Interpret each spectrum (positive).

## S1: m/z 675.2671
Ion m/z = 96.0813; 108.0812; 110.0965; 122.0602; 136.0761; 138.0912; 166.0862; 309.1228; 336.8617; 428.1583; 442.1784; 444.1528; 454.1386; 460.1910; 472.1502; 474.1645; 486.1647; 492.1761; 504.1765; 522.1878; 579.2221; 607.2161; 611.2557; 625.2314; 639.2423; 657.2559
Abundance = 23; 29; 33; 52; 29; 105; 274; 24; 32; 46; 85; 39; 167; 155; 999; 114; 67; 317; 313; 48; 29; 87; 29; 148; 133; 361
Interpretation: Ion C35H39N4O10+, likely [M+H]+ of C35H38N4O10; structure open. Class: Tetrapyrroles and derivatives. Confidence 0.99. tR 5.7 min.
Peak assignments: 122.0602 = C7H8NO+; 138.0912 = C8H12NO+; 166.0862 = C9H12NO2+; 454.1386 = C26H20N3O5+; 472.1502 = C26H22N3O6+; 474.1645 = C26H24N3O6+; 486.1647 = C27H24N3O6+; 492.1761 = C26H26N3O7+; 504.1765 = C27H26N3O7+; 522.1878 = C27H28N3O8+; 625.2314 = C34H33N4O8+ (CH6O2 lost); 639.2423 = C35H35N4O8+ (2 H2O lost); 657.2559 = C35H37N4O9+ (H2O lost)

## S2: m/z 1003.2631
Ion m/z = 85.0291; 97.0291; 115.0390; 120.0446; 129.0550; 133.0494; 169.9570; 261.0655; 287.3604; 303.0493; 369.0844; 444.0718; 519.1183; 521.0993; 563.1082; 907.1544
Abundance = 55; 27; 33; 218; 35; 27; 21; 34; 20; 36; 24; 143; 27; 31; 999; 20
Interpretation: Not annotated. tR 5.8 min.

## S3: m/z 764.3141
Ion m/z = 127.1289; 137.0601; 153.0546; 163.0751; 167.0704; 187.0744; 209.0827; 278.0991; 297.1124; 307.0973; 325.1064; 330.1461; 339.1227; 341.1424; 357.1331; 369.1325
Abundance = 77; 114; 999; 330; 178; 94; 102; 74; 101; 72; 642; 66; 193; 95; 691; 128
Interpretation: Ion C37H50NO16+, likely [M+NH4]+ of C37H46O16; structure open. Confidence 0.95. tR 4.8 min.
Peak assignments: 137.0601 = C8H9O2+; 153.0546 = C8H9O3+; 163.0751 = C10H11O2+; 167.0704 = C9H11O3+; 209.0827 = C14H11NO+•; 297.1124 = C18H17O4+; 307.0973 = C19H15O4+; 325.1064 = C19H17O5+; 339.1227 = C20H19O5+; 357.1331 = C20H21O6+; 369.1325 = C21H21O6+
Ranked candidates for C37H46O16 [M+NH4]+: COc1cc(C(O)C(CO)Oc2c(OC)cc(C3Oc4c(OC)cc(C=CCO)cc4C3COC3OC(CO)C(O)C(O)C3O)cc2OC)ccc1O, p=0.12; COc1cc(C(O)C(CO)Oc2c(OC)cc(C3Oc4c(OC)cc(C=CCO)cc4C3CO)cc2OC)ccc1OC1OC(CO)C(O)C(O)C1O (in silico), p=0.03; something else, p=0.85

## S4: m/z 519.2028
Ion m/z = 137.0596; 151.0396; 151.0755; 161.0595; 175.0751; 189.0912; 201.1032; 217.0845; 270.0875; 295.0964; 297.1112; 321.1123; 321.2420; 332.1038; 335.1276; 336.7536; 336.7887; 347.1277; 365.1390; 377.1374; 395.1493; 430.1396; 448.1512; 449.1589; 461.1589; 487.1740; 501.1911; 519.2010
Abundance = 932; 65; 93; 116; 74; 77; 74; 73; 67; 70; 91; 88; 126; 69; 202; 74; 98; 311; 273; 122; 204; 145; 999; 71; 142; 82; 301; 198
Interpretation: The ion is C30H31O8+. Confidence 0.95. tR 4.9 min.
Peak assignments: 137.0596 = C8H9O2+; 151.0396 = C8H7O3+; 151.0755 = C9H11O2+; 161.0595 = C10H9O2+; 175.0751 = C11H11O2+; 189.0912 = C12H13O2+; 295.0964 = C18H15O4+; 297.1112 = C18H17O4+; 321.1123 = C20H17O4+; 335.1276 = C21H19O4+; 347.1277 = C22H19O4+; 365.1390 = C22H21O5+; 377.1374 = C23H21O5+; 395.1493 = C23H23O6+; 430.1396 = C26H22O6+•; 448.1512 = C26H24O7+•; 449.1589 = C26H25O7+ (C4H6O lost); 461.1589 = C27H25O7+ (C3H6O lost); 487.1740 = C29H27O7+ (CH4O lost); 501.1911 = C30H29O7+ (H2O lost); 519.2010 = precursor

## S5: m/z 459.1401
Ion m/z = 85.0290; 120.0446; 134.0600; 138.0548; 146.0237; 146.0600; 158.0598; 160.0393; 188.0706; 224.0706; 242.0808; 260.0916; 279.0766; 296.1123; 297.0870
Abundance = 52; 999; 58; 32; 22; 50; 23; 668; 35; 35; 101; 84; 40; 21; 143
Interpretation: Ion C22H23N2O9+, likely [M+H]+ of C22H22N2O9; structure open. Confidence 0.98. tR 5.4 min.
Peak assignments: 85.0290 = C4H5O2+; 120.0446 = C7H6NO+; 134.0600 = C8H8NO+; 146.0600 = C9H8NO+; 160.0393 = C9H6NO2+; 242.0808 = C14H12NO3+; 260.0916 = C14H14NO4+; 297.0870 = C16H13N2O4+

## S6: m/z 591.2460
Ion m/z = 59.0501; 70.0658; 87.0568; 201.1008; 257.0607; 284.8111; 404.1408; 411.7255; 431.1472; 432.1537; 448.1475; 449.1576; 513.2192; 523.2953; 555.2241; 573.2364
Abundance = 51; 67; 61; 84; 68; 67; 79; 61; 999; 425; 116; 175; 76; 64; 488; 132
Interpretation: Level 4: C30H29F3N8O2 | [M+H]+. tR 5.8 min.
Peak assignments: 59.0501 = C3H7O+; 70.0658 = C4H8N+; 404.1408 = C26H18N3O2+; 431.1472 = C25H18F3N4+; 432.1537 = C25H20F2N3O2+; 448.1475 = C23H17F3N7+; 513.2192 = C29H27F2N6O+ (CH3FN2O lost); 555.2241 = C30H26F3N8+ (2 H2O lost); 573.2364 = C30H28F3N8O+ (H2O lost)

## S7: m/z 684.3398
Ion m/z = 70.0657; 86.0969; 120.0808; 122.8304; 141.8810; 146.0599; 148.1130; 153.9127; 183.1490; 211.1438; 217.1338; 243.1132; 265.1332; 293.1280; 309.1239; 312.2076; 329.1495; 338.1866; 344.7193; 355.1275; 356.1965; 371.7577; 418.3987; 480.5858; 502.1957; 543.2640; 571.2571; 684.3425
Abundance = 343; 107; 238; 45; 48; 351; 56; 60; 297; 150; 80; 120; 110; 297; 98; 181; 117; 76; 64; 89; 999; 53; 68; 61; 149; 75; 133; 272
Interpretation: Ion C38H46N5O7+, likely [M+H]+ of C38H45N5O7; structure open. Confidence 0.94. tR 5.4 min.
Peak assignments: 70.0657 = C4H8N+; 86.0969 = C5H12N+; 120.0808 = C8H10N+; 146.0599 = C9H8NO+; 148.1130 = C10H14N+; 183.1490 = C10H19N2O+; 211.1438 = C11H19N2O2+; 217.1338 = C13H17N2O+; 243.1132 = C14H15N2O2+; 265.1332 = C17H17N2O+; 293.1280 = C18H17N2O2+; 309.1239 = C18H17N2O3+; 312.2076 = C19H26N3O+; 329.1495 = C18H21N2O4+; 338.1866 = C20H24N3O2+; 356.1965 = C20H26N3O3+; 502.1957 = C28H28N3O6+; 543.2640 = C36H35N2O3+; 684.3425 = precursor

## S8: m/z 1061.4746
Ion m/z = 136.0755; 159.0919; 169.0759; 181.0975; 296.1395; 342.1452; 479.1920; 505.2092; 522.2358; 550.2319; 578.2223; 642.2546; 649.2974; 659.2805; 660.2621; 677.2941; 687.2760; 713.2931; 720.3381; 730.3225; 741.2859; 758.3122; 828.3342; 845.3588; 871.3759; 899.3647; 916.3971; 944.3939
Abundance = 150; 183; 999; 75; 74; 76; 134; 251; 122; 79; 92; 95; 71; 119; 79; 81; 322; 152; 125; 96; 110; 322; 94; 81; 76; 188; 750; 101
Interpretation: Not annotated. tR 5.7 min.

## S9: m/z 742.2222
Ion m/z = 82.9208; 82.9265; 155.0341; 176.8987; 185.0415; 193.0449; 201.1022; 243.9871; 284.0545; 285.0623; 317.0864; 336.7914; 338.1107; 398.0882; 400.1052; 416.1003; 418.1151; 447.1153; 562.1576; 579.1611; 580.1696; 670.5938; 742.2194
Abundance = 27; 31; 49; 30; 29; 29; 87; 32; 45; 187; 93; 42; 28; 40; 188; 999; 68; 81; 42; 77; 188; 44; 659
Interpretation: Unknown. tR 5.2 min.

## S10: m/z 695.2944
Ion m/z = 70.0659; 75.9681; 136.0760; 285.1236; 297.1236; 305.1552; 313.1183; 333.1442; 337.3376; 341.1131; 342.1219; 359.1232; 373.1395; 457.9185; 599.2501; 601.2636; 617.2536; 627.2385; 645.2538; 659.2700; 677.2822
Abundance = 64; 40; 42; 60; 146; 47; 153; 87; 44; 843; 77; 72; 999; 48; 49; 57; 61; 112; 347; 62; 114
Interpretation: Ion C35H43N4O11+, likely [M+H]+ of C35H42N4O11; structure open. Class: Tetrapyrroles and derivatives. Confidence 0.96. tR 5.0 min.
Peak assignments: 70.0659 = C4H8N+; 136.0760 = C8H10NO+; 285.1236 = C16H17N2O3+; 297.1236 = C17H17N2O3+; 305.1552 = C21H21O2+; 313.1183 = C17H17N2O4+; 333.1442 = C17H21N2O5+; 341.1131 = C18H17N2O5+; 359.1232 = C18H19N2O6+; 373.1395 = C19H21N2O6+; 645.2538 = C34H37N4O9+ (CH6O2 lost); 659.2700 = C35H39N4O9+ (2 H2O lost); 677.2822 = C35H41N4O10+ (H2O lost)
Ranked candidates for C35H42N4O11 [M+H]+: COC(=O)C1C(=O)c2c([nH]c(Cc3[nH]c(C(=O)O)c(C)c3CCO)c2C)C1c1[nH]c(CC2NC(=O)C(C(O)CO)=C2C)c(C)c1CCC(=O)O (in silico), p=0.07; COC(=O)C1(O)C(=O)c2c([nH]c(Cc3[nH]c(C=O)c(C)c3CCO)c2C)C1c1[nH]c(CC2NC(=O)C(C(O)CO)=C2C)c(C)c1CCC(=O)O (in silico), p=0.04; something else, p=0.89

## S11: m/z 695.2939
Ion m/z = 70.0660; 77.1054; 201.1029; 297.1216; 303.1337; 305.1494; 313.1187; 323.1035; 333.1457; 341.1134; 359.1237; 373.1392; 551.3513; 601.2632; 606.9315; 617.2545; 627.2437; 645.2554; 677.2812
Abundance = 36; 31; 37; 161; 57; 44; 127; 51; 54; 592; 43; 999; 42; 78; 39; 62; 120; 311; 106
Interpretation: Ion C35H43N4O11+, likely [M+H]+ of C35H42N4O11; structure open. Class: Tetrapyrroles and derivatives. Confidence 0.96. tR 5.0 min.
Peak assignments: 297.1216 = C14H19NO6+•; 303.1337 = C16H19N2O4+; 305.1494 = C16H21N2O4+; 313.1187 = C17H17N2O4+; 333.1457 = C17H21N2O5+; 341.1134 = C18H17N2O5+; 359.1237 = C18H19N2O6+; 373.1392 = C19H21N2O6+; 627.2437 = C34H35N4O8+ (CH8O3 lost); 645.2554 = C34H37N4O9+ (CH6O2 lost); 677.2812 = C35H41N4O10+ (H2O lost)
Ranked candidates for C35H42N4O11 [M+H]+: COC(=O)C1C(=O)c2c([nH]c(Cc3[nH]c(C(=O)O)c(C)c3CCO)c2C)C1c1[nH]c(CC2NC(=O)C(C(O)CO)=C2C)c(C)c1CCC(=O)O (in silico), p=0.07; COC(=O)C1(O)C(=O)c2c([nH]c(Cc3[nH]c(C=O)c(C)c3CCO)c2C)C1c1[nH]c(CC2NC(=O)C(C(O)CO)=C2C)c(C)c1CCC(=O)O (in silico), p=0.04; something else, p=0.89

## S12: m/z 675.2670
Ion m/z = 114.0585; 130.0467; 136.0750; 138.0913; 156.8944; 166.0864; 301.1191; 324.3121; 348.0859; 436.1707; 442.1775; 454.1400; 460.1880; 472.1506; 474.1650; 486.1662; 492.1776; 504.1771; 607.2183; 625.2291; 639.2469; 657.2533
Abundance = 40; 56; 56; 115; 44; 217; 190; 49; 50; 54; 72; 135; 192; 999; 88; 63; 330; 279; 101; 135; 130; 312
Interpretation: Ion C35H39N4O10+, likely [M+H]+ of C35H38N4O10; structure open. Confidence 0.98. tR 5.7 min.
Peak assignments: 136.0750 = C8H10NO+; 138.0913 = C8H12NO+; 166.0864 = C9H12NO2+; 301.1191 = C16H17N2O4+; 348.0859 = C20H14NO5+; 442.1775 = C26H24N3O4+; 454.1400 = C26H20N3O5+; 460.1880 = C26H26N3O5+; 472.1506 = C26H22N3O6+; 474.1650 = C26H24N3O6+; 486.1662 = C27H24N3O6+; 492.1776 = C26H26N3O7+; 504.1771 = C27H26N3O7+; 607.2183 = C34H31N4O7+ (CH8O3 lost); 625.2291 = C34H33N4O8+ (CH6O2 lost); 639.2469 = C35H35N4O8+ (2 H2O lost); 657.2533 = C35H37N4O9+ (H2O lost)

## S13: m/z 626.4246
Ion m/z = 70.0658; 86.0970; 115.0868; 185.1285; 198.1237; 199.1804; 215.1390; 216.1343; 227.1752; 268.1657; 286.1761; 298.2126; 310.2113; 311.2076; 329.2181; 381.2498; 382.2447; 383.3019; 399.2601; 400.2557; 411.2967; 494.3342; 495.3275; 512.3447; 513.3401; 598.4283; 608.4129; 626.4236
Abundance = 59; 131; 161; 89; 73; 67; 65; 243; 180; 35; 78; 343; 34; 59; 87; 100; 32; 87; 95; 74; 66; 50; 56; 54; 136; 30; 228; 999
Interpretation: Ion C30H56N7O7+, likely [M+H]+ of C30H55N7O7; structure open. Confidence 0.94. tR 5.3 min.
Peak assignments: 70.0658 = C4H8N+; 86.0970 = C5H12N+; 115.0868 = C5H11N2O+; 185.1285 = C9H17N2O2+; 198.1237 = C9H16N3O2+; 199.1804 = C11H23N2O+; 215.1390 = C10H19N2O3+; 216.1343 = C9H18N3O3+; 227.1752 = C12H23N2O2+; 268.1657 = C13H22N3O3+; 286.1761 = C13H24N3O4+; 298.2126 = C15H28N3O3+; 329.2181 = C15H29N4O4+; 381.2498 = C19H33N4O4+; 382.2447 = C18H32N5O4+; 383.3019 = C20H39N4O3+; 399.2601 = C19H35N4O5+; 400.2557 = C18H34N5O5+; 411.2967 = C21H39N4O4+; 494.3342 = C25H44N5O5+; 495.3275 = C24H43N6O5+; 512.3447 = C25H46N5O6+; 513.3401 = C24H45N6O6+; 598.4283 = C29H56N7O6+ (CO lost); 608.4129 = C30H54N7O6+ (H2O lost); 626.4236 = precursor

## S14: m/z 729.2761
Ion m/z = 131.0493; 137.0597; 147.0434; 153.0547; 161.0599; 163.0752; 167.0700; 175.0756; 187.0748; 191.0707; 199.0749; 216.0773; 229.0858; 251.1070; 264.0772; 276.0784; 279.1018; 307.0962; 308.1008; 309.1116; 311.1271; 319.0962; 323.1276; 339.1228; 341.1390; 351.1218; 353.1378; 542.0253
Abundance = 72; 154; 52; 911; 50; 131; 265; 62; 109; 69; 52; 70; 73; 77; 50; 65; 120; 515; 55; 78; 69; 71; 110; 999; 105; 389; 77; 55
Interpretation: The ion is C37H45O15+. Confidence 0.92. tR 4.8 min.
Peak assignments: 131.0493 = C9H7O+; 137.0597 = C8H9O2+; 147.0434 = C9H7O2+; 153.0547 = C8H9O3+; 161.0599 = C10H9O2+; 163.0752 = C10H11O2+; 167.0700 = C9H11O3+; 175.0756 = C11H11O2+; 187.0748 = C12H11O2+; 191.0707 = C11H11O3+; 199.0749 = C13H11O2+; 229.0858 = C14H13O3+; 251.1070 = C17H15O2+; 279.1018 = C18H15O3+; 307.0962 = C19H15O4+; 309.1116 = C19H17O4+; 311.1271 = C19H19O4+; 319.0962 = C20H15O4+; 323.1276 = C20H19O4+; 339.1228 = C20H19O5+; 341.1390 = C20H21O5+; 351.1218 = C21H19O5+; 353.1378 = C21H21O5+

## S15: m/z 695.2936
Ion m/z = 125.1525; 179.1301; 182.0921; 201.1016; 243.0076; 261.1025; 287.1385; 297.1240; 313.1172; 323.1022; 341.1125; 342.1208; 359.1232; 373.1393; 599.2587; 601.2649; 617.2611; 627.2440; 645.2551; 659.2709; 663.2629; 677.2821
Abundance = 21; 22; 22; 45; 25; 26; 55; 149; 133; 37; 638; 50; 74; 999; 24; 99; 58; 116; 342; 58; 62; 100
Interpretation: Ion C35H43N4O11+, likely [M+H]+ of C35H42N4O11; structure open. Confidence 0.96. tR 5.0 min.
Peak assignments: 201.1016 = C12H13N2O+; 287.1385 = C16H19N2O3+; 297.1240 = C17H17N2O3+; 313.1172 = C17H17N2O4+; 341.1125 = C18H17N2O5+; 359.1232 = C18H19N2O6+; 373.1393 = C19H21N2O6+; 617.2611 = C33H37N4O8+ (C2H6O3 lost); 627.2440 = C34H35N4O8+ (CH8O3 lost); 645.2551 = C34H37N4O9+ (CH6O2 lost); 659.2709 = C35H39N4O9+ (2 H2O lost); 677.2821 = C35H41N4O10+ (H2O lost)
Ranked candidates for C35H42N4O11 [M+H]+: COC(=O)C1C(=O)c2c([nH]c(Cc3[nH]c(C(=O)O)c(C)c3CCO)c2C)C1c1[nH]c(CC2NC(=O)C(C(O)CO)=C2C)c(C)c1CCC(=O)O (in silico), p=0.07; COC(=O)C1(O)C(=O)c2c([nH]c(Cc3[nH]c(C=O)c(C)c3CCO)c2C)C1c1[nH]c(CC2NC(=O)C(C(O)CO)=C2C)c(C)c1CCC(=O)O (in silico), p=0.04; something else, p=0.89

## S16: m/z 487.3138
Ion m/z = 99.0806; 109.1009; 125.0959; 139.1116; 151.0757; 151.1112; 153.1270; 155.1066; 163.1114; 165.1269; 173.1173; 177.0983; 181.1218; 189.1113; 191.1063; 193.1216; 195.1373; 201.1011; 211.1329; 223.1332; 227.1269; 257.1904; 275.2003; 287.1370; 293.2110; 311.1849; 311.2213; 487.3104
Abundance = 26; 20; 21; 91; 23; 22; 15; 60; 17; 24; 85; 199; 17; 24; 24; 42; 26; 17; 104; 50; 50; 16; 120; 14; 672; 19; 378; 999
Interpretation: Unassigned. tR 5.2 min.

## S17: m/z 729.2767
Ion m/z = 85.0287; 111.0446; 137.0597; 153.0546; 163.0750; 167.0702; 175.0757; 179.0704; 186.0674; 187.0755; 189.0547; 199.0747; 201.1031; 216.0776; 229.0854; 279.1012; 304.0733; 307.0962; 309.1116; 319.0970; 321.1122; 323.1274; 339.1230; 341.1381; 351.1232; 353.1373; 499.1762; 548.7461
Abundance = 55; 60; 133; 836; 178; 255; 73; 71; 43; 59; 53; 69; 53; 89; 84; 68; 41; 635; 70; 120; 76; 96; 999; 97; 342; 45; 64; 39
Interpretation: The ion is C37H45O15+. Confidence 0.92. tR 4.9 min.
Peak assignments: 85.0287 = C4H5O2+; 111.0446 = C6H7O2+; 137.0597 = C8H9O2+; 153.0546 = C8H9O3+; 163.0750 = C10H11O2+; 167.0702 = C9H11O3+; 175.0757 = C11H11O2+; 179.0704 = C10H11O3+; 187.0755 = C12H11O2+; 189.0547 = C11H9O3+; 199.0747 = C13H11O2+; 229.0854 = C14H13O3+; 279.1012 = C18H15O3+; 307.0962 = C19H15O4+; 309.1116 = C19H17O4+; 319.0970 = C20H15O4+; 321.1122 = C20H17O4+; 323.1274 = C20H19O4+; 339.1230 = C20H19O5+; 341.1381 = C20H21O5+; 351.1232 = C21H19O5+; 353.1373 = C21H21O5+

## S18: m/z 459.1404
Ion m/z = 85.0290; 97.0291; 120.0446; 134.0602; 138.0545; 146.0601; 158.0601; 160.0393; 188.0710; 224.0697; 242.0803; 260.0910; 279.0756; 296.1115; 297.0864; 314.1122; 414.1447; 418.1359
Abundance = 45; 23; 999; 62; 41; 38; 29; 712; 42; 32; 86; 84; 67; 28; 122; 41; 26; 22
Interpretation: Ion C22H23N2O9+, likely [M+H]+ of C22H22N2O9; structure open. Confidence 0.98. tR 5.4 min.
Peak assignments: 85.0290 = C4H5O2+; 120.0446 = C7H6NO+; 134.0602 = C8H8NO+; 138.0545 = C7H8NO2+; 160.0393 = C9H6NO2+; 188.0710 = C11H10NO2+; 242.0803 = C14H12NO3+; 260.0910 = C14H14NO4+; 279.0756 = C16H11N2O3+; 297.0864 = C16H13N2O4+

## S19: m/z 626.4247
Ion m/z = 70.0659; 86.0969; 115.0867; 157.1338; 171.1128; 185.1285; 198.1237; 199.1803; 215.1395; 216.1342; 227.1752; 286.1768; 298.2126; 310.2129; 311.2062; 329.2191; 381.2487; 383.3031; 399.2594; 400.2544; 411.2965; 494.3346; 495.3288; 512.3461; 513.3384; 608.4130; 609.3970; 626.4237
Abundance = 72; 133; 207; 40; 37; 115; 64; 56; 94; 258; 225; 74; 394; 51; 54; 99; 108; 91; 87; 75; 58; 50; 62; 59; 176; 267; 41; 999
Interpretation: Ion C30H56N7O7+, likely [M+H]+ of C30H55N7O7; structure open. Confidence 0.94. tR 5.3 min.
Peak assignments: 70.0659 = C4H8N+; 86.0969 = C5H12N+; 115.0867 = C5H11N2O+; 157.1338 = C8H17N2O+; 171.1128 = C8H15N2O2+; 185.1285 = C9H17N2O2+; 198.1237 = C9H16N3O2+; 199.1803 = C11H23N2O+; 215.1395 = C10H19N2O3+; 216.1342 = C9H18N3O3+; 227.1752 = C12H23N2O2+; 298.2126 = C15H28N3O3+; 310.2129 = C16H28N3O3+; 311.2062 = C14H31O7+; 329.2191 = C15H29N4O4+; 383.3031 = C20H39N4O3+; 399.2594 = C19H35N4O5+; 400.2544 = C18H34N5O5+; 411.2965 = C21H39N4O4+; 494.3346 = C25H44N5O5+; 495.3288 = C24H43N6O5+; 512.3461 = C25H46N5O6+; 513.3384 = C24H45N6O6+; 608.4130 = C30H54N7O6+ (H2O lost); 609.3970 = C30H53N6O7+ (NH3 lost); 626.4237 = precursor

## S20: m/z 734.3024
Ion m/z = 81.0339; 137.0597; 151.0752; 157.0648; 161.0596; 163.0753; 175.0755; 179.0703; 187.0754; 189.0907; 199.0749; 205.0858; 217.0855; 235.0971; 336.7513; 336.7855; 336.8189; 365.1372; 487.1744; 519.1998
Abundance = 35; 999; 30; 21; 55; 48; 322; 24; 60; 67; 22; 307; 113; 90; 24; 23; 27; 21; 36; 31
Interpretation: Ion C36H48NO15+, likely [M+NH4]+ of C36H44O15; structure open. Confidence 0.99. tR 5.0 min.
Peak assignments: 137.0597 = C8H9O2+; 161.0596 = C10H9O2+; 163.0753 = C10H11O2+; 175.0755 = C11H11O2+; 187.0754 = C12H11O2+; 189.0907 = C12H13O2+; 205.0858 = C12H13O3+; 217.0855 = C13H13O3+; 235.0971 = C13H15O4+

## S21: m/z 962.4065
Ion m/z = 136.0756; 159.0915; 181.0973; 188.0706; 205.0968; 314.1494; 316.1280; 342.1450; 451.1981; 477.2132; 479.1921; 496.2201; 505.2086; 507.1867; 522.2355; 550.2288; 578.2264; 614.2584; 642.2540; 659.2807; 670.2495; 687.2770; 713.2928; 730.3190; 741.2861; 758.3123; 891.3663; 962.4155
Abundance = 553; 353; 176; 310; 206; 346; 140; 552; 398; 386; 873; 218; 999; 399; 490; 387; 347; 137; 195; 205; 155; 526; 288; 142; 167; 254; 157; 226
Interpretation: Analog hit: Legumenin | CC(C)C1NC(=O)C2NC(=O)C(Cc3ccc(O)cc3)NC(=O)C3CCCN3C(=O)C3CC(Oc4ccc(cc4)CC(NC1=O)C(=O)NC(C(C)O)C(=O)NC(C(=O)O)Cc1cn2c2ccccc12)C(=O)N3 | [M+H]+ | delta -30.0106 | -CH2O. Likely C49H55N9O12, observed as [M+H]+. The link is tentative. tR 5.3 min.
Peak assignments: 136.0756 = C8H10NO+; 159.0915 = C10H11N2+; 181.0973 = C9H13N2O2+; 188.0706 = C11H10NO2+; 205.0968 = C11H13N2O2+; 314.1494 = C17H20N3O3+; 891.3663 = C46H51N8O11+ (C3H5NO lost); 962.4155 = precursor

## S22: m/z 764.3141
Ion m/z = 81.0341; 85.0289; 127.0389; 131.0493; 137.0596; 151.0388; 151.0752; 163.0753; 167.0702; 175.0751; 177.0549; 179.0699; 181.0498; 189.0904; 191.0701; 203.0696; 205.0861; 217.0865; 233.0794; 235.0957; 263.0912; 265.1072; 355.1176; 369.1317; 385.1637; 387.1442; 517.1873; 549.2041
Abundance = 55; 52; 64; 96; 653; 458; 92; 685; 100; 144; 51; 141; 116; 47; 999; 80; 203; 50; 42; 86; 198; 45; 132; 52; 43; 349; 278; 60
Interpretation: Ion C37H50NO16+, likely [M+NH4]+ of C37H46O16; structure open. Class: Lignan glycosides. Confidence 0.99. tR 5.1 min.
Peak assignments: 81.0341 = C5H5O+; 85.0289 = C4H5O2+; 127.0389 = C6H7O3+; 131.0493 = C9H7O+; 137.0596 = C8H9O2+; 151.0388 = C8H7O3+; 151.0752 = C9H11O2+; 163.0753 = C10H11O2+; 167.0702 = C9H11O3+; 175.0751 = C11H11O2+; 177.0549 = C10H9O3+; 179.0699 = C10H11O3+; 181.0498 = C9H9O4+; 189.0904 = C12H13O2+; 191.0701 = C11H11O3+; 203.0696 = C12H11O3+; 205.0861 = C12H13O3+; 217.0865 = C13H13O3+; 235.0957 = C13H15O4+; 263.0912 = C14H15O5+; 265.1072 = C14H17O5+; 355.1176 = C20H19O6+; 369.1317 = C21H21O6+; 385.1637 = C22H25O6+; 387.1442 = C21H23O7+

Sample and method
Organism or sample type: Indigofera tinctoria
Acquired on: Orbitrap Fusion
Sample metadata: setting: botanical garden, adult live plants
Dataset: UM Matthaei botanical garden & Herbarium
